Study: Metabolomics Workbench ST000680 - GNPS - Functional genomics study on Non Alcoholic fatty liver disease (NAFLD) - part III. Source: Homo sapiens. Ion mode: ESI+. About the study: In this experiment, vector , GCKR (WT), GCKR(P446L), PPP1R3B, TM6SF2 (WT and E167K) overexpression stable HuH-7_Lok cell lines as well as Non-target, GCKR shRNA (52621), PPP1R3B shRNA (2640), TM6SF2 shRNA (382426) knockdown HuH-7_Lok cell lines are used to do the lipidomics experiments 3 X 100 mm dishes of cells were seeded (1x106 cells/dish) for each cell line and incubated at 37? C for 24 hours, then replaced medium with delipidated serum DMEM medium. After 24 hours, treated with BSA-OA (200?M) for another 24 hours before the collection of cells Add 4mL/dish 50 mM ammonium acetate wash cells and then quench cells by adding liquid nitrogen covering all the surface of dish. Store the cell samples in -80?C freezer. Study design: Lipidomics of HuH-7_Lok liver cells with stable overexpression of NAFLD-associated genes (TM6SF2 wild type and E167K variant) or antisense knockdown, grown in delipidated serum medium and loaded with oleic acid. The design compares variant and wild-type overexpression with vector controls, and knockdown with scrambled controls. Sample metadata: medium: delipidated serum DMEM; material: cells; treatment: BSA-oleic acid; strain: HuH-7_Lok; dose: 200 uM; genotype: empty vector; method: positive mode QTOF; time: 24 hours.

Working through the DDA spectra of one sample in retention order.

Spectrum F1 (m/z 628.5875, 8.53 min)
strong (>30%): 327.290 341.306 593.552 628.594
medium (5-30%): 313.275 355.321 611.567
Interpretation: Lipid: DG 35:0 (C38H74O5, [M+NH4]+).
Fragment ions: 313.275 = C19H37O3+; 327.290 = C20H39O3+; 341.306 = C21H41O3+; 355.321 = C22H43O3+; 593.552 = C38H73O4+; 628.594 = C38H78NO5+ precursor

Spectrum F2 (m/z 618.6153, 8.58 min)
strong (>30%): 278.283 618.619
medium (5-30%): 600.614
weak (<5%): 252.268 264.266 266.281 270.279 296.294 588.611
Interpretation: Ion C41H80NO2+, likely [M+H-H2O]+ of C41H81NO3; structure open.
Fragment ions: 278.283 = C19H36N+; 296.294 = C19H38NO+; 588.611 = C40H78NO+; 618.619 = C41H80NO2+ precursor

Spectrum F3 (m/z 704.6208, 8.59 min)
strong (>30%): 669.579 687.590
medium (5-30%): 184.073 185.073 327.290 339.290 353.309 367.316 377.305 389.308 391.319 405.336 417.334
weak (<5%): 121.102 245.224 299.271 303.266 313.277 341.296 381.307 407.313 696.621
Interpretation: Fragments are those of a diacylglycerol. Mass fits DG 41:4, C44H78O5, as [M+NH4]+.
Fragment ions: 327.290 = C20H39O3+; 339.290 = C21H39O3+; 353.309 = C25H39N+•; 377.305 = C24H41O3+; 391.319 = C25H43O3+; 405.336 = C26H45O3+; 407.313 = C25H43O4+; 417.334 = C27H45O3+; 669.579 = C44H77O4+; 687.590 = C44H79O5+

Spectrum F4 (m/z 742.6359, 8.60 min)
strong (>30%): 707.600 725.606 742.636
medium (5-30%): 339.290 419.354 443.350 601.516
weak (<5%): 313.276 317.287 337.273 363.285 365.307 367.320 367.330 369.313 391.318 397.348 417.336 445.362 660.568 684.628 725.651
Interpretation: Best ion formula, uncertain: C47H84NO5+.
Fragment ions: 339.290 = C21H39O3+; 365.307 = C26H39N+•; 367.320 = C23H43O3+; 369.313 = C26H41O+; 417.336 = C27H45O3+; 419.354 = C27H47O3+; 443.350 = C29H47O3+; 601.516 = C39H69O4+; 684.628 = C45H82NO3+; 707.600 = C47H79O4+; 725.606 = C47H81O5+; 742.636 = C47H84NO5+ precursor

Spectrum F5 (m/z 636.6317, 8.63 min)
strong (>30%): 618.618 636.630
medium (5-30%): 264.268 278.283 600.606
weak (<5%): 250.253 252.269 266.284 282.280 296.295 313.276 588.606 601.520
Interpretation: Composition C41H82NO3+; not identified further.
Fragment ions: 264.268 = C18H34N+; 278.283 = C19H36N+; 600.606 = C41H78NO+; 618.618 = C41H80NO2+; 636.630 = C41H82NO3+ precursor
